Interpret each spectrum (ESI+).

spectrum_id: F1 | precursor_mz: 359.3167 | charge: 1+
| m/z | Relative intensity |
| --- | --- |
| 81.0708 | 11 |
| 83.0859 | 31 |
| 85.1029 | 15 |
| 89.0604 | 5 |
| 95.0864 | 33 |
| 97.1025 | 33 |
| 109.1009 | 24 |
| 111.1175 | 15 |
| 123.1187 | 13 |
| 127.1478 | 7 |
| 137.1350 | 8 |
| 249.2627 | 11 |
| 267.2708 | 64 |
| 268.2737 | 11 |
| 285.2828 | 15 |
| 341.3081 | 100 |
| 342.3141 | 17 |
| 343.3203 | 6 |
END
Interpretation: [M+H]+ of C21H42O4. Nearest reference: MG 18:0; the fit is partial. Branching and the place of the chain on the backbone are not determined. Compound class: monoacylglycerol. Retention 10.8 min.
Peak assignments: 341.3081 = C21H41O3+ (loss of H2O); 267.2708 = C18H35O+ (loss of C3H8O3); 111.1175 = C8H15+; 109.1009 = C8H13+; 97.1025 = C7H13+; 95.0864 = C7H11+; 83.0859 = C6H11+; 81.0708 = C6H9+

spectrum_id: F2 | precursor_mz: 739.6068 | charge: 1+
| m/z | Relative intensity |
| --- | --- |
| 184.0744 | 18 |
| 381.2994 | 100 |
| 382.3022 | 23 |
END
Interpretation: Composition C42H84NaO8+; not identified further. Retention 10.8 min.
Peak assignments: 381.2994 = C21H42NaO4+; 184.0744 = C9H12O4+•

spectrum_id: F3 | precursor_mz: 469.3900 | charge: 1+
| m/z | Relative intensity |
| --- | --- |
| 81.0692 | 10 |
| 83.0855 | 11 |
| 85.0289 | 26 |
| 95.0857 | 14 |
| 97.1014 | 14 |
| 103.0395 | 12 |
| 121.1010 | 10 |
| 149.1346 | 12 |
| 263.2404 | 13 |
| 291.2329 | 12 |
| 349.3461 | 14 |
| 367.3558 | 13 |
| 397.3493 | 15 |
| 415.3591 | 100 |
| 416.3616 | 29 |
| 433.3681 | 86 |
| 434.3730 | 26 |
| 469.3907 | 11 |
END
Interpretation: Ion formula probably C28H53O5+. Retention 10.5 min.
Peak assignments: 469.3907 = precursor; 433.3681 = C28H49O3+ (loss of 2 H2O); 415.3591 = C28H47O2+ (loss of 3 H2O); 397.3493 = C28H45O+ (loss of H8O4); 121.1010 = C9H13+; 103.0395 = C4H7O3+; 97.1014 = C7H13+; 95.0857 = C7H11+; 85.0289 = C4H5O2+; 83.0855 = C6H11+

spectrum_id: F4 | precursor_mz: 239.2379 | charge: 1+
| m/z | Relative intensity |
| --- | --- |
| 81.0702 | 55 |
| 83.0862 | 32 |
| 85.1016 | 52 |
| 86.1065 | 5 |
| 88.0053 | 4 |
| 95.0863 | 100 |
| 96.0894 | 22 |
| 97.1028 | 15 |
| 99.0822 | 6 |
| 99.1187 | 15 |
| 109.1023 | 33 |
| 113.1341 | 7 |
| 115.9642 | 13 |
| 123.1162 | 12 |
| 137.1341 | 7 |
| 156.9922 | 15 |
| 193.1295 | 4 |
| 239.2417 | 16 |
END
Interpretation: Composition C16H31O+; not identified further. Likely class: Fatty Acyls. Retention 10.5 min.
Peak assignments: 137.1341 = C10H17+; 109.1023 = C8H13+; 95.0863 = C7H11+; 85.1016 = C6H13+; 83.0862 = C6H11+; 81.0702 = C6H9+

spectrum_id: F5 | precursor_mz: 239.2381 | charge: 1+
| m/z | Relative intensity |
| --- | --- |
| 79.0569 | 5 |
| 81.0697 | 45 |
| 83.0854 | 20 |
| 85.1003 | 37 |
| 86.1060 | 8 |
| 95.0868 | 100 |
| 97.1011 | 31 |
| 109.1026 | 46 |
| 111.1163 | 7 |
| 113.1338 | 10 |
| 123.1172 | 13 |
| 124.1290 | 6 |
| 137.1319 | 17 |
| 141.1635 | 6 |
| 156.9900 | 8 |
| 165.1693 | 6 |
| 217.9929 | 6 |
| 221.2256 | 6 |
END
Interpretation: Composition C16H31O+; not identified further. Likely class: Fatty Acyls. Retention 10.5 min.
Peak assignments: 123.1172 = C9H15+; 113.1338 = C8H17+; 109.1026 = C8H13+; 97.1011 = C7H13+; 95.0868 = C7H11+; 83.0854 = C6H11+; 81.0697 = C6H9+

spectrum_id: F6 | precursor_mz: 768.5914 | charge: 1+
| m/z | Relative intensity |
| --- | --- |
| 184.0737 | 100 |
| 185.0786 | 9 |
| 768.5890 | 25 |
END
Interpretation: Level 3: PC O-36:4 | C44H82NO7P | [M+H]+. Sum composition; the individual chains are not resolved. Retention 10.2 min.
Peak assignments: 768.5890 = precursor; 184.0737 = C5H15NO4P+

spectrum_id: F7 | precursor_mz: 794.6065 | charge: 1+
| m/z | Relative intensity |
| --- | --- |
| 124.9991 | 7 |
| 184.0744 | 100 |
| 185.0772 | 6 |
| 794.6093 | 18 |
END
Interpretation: Level 3: PC O-38:5 | C46H84NO7P | [M+H]+. Sum composition; the individual chains are not resolved. Retention 10.1 min.
Peak assignments: 794.6093 = precursor; 184.0744 = C5H15NO4P+

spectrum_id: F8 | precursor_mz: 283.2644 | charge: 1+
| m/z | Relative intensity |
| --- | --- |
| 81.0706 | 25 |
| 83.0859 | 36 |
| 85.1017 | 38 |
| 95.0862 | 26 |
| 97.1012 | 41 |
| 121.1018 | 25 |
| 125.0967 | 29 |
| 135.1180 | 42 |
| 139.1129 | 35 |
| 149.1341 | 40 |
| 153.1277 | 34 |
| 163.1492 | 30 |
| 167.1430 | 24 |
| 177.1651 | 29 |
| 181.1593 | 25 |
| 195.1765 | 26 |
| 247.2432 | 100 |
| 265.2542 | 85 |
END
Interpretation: Composition C18H35O2+; not identified further. Retention 10.7 min.
Peak assignments: 265.2542 = C18H33O+ (loss of H2O); 247.2432 = C18H31+ (loss of 2 H2O); 195.1765 = C13H23O+ (loss of C5H12O); 181.1593 = C12H21O+; 167.1430 = C11H19O+; 153.1277 = C10H17O+; 149.1341 = C11H17+; 139.1129 = C9H15O+; 135.1180 = C10H15+; 125.0967 = C8H13O+; 121.1018 = C9H13+; 97.1012 = C7H13+; 95.0862 = C7H11+; 85.1017 = C6H13+; 83.0859 = C6H11+; 81.0706 = C6H9+

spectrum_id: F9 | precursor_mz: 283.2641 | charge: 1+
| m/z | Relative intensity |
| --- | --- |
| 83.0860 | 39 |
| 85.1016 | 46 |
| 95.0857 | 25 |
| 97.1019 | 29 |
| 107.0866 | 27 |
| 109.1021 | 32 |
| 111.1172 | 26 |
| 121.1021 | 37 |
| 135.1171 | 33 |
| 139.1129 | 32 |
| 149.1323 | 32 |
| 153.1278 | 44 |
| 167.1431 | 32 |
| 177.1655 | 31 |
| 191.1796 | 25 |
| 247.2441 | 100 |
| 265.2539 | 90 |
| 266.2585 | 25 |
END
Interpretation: Composition C18H35O2+; not identified further. Retention 10.7 min.
Peak assignments: 265.2539 = C18H33O+ (loss of H2O); 247.2441 = C18H31+ (loss of 2 H2O); 167.1431 = C11H19O+; 153.1278 = C10H17O+; 139.1129 = C9H15O+; 135.1171 = C10H15+; 121.1021 = C9H13+; 111.1172 = C8H15+; 109.1021 = C8H13+; 107.0866 = C8H11+; 97.1019 = C7H13+; 95.0857 = C7H11+; 85.1016 = C6H13+; 83.0860 = C6H11+

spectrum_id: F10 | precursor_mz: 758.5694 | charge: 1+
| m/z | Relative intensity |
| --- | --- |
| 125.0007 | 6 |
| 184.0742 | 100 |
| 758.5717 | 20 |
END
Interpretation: [M+H]+ of PC 34:2, C42H80NO8P (rule-based lipid annotation). Only the total of carbons and double bonds is known. Retention 10.8 min.
Peak assignments: 758.5717 = precursor; 184.0742 = C5H15NO4P+; 125.0007 = C2H6O4P+

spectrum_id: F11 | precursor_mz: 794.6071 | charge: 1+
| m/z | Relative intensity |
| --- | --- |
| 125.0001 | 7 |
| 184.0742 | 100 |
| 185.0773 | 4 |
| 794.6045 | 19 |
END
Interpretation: ether phosphatidylcholine; PC O-38:5; C46H84NO7P; [M+H]+. Only the total of carbons and double bonds is known. Retention 10.2 min.
Peak assignments: 794.6045 = precursor; 184.0742 = C5H15NO4P+; 125.0001 = C2H6O4P+

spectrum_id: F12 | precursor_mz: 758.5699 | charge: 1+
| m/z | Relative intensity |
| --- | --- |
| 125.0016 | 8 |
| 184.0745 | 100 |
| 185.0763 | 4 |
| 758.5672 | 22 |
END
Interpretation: Level 3: PC 34:2 | C42H80NO8P | [M+H]+. Retention 10.2 min.
Peak assignments: 758.5672 = precursor; 184.0745 = C5H15NO4P+

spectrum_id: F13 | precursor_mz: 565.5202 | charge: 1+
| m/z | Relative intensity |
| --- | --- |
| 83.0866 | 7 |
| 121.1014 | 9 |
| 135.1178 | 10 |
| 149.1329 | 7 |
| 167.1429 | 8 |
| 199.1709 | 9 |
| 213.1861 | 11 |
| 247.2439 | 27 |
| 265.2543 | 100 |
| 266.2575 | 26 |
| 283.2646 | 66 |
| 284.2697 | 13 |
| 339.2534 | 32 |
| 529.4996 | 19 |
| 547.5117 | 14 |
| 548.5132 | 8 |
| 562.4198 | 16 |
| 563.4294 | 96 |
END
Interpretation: Composition C36H69O4+; not identified further. Likely class: Fatty Acyls. Retention 10.7 min.
Peak assignments: 547.5117 = C36H67O3+ (loss of H2O); 529.4996 = C36H65O2+ (loss of 2 H2O); 339.2534 = C20H35O4+; 283.2646 = C18H35O2+; 265.2543 = C18H33O+; 247.2439 = C18H31+; 213.1861 = C13H25O2+; 199.1709 = C12H23O2+; 149.1329 = C11H17+; 135.1178 = C10H15+; 121.1014 = C9H13+; 83.0866 = C6H11+

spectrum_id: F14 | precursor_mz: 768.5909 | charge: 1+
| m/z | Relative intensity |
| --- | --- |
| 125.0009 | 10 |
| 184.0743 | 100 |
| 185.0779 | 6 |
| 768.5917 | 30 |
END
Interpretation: [M+H]+ of PC O-36:4, C44H82NO7P (rule-based lipid annotation). Retention 10.1 min.
Peak assignments: 768.5917 = precursor; 184.0743 = C5H15NO4P+; 125.0009 = C2H6O4P+

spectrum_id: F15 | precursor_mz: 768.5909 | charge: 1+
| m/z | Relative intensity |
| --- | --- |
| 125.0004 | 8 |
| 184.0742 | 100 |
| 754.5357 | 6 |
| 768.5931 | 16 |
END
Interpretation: Lipid: PC O-36:4 (C44H82NO7P, [M+H]+). Sum composition; the individual chains are not resolved. Retention 11.0 min.
Peak assignments: 768.5931 = precursor; 184.0742 = C5H15NO4P+; 125.0004 = C2H6O4P+

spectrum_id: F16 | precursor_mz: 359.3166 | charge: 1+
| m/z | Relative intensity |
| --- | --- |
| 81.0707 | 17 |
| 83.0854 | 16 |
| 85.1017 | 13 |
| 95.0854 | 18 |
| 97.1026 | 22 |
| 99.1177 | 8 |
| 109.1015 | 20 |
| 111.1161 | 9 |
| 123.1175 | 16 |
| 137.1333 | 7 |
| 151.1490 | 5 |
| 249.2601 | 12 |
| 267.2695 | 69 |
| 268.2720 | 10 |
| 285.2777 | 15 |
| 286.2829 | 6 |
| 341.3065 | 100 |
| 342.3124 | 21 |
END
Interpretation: C21H42O4, [M+H]+: MG 18:0 or an isomer (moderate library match). (monoacylglycerol). Retention 10.8 min.
Peak assignments: 341.3065 = C21H41O3+ (loss of H2O); 267.2695 = C18H35O+ (loss of C3H8O3); 249.2601 = C18H33+; 151.1490 = C11H19+; 137.1333 = C10H17+; 123.1175 = C9H15+; 109.1015 = C8H13+; 99.1177 = C7H15+; 97.1026 = C7H13+; 95.0854 = C7H11+; 85.1017 = C6H13+; 83.0854 = C6H11+; 81.0707 = C6H9+

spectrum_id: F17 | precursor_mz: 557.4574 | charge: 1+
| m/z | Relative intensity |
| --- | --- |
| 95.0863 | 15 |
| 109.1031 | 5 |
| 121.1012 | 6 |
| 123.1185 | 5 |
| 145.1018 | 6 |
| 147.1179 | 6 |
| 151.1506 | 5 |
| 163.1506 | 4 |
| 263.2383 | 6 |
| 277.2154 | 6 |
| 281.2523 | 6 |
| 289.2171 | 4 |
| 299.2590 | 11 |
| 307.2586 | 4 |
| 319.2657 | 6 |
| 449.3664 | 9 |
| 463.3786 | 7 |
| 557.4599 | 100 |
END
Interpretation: Composition C36H61O4+; not identified further. Retention 10.9 min.
Peak assignments: 557.4599 = precursor; 463.3786 = C29H51O4+ (loss of C7H10); 449.3664 = C28H49O4+; 319.2657 = C21H35O2+; 299.2590 = C18H35O3+; 289.2171 = C19H29O2+; 263.2383 = C18H31O+; 147.1179 = C11H15+; 145.1018 = C11H13+; 121.1012 = C9H13+; 95.0863 = C7H11+
Possible structures for C36H60O4 [M+H]+ (probability): CC(O)COC1CC(C)(C)CC2C3=CCC4C5(C)CCC6OC(C)(C)OCC6(C)C5CCC4(C)C3(C)CCC12C 7%; CC(C)CCCC(C)C1CCC2C3CC=C4CC(OC(=O)CCCCCCCC(=O)O)CCC4(C)C3CCC12C 3%; none of these 90%

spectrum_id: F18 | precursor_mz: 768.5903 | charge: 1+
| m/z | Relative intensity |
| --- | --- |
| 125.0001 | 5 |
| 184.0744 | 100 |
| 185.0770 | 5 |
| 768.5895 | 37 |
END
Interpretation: Lipid: PC O-36:4 (C44H82NO7P, [M+H]+). Retention 10.1 min.
Peak assignments: 768.5895 = precursor; 184.0744 = C5H15NO4P+; 125.0001 = C2H6O4P+

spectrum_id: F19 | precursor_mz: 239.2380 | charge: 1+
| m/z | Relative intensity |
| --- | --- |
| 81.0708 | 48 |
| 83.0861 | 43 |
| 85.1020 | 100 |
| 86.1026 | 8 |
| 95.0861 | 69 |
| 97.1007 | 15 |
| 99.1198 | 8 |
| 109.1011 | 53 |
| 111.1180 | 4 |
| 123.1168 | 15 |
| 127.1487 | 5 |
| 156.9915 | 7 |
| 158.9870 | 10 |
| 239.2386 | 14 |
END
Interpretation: Composition C16H31O+; not identified further. Likely class: Fatty Acyls. Retention 10.5 min.
Peak assignments: 239.2386 = precursor; 127.1487 = C9H19+; 123.1168 = C9H15+; 111.1180 = C8H15+; 109.1011 = C8H13+; 95.0861 = C7H11+; 85.1020 = C6H13+; 83.0861 = C6H11+; 81.0708 = C6H9+

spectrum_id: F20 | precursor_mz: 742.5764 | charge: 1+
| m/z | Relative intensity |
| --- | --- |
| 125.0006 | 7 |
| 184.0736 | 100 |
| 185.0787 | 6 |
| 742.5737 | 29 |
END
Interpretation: Lipid: PC O-34:3 (C42H80NO7P, [M+H]+). Only the total of carbons and double bonds is known. Retention 10.2 min.
Peak assignments: 742.5737 = precursor; 184.0736 = C5H15NO4P+; 125.0006 = C2H6O4P+

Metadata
Species: Homo sapiens
Instrument: maXis 4G
Preparation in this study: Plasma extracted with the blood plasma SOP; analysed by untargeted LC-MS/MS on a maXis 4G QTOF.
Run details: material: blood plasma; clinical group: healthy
Title: Nobel twin study blood plasma
Keywords: blood, serum, twins, NAFLD, Cirrhosis
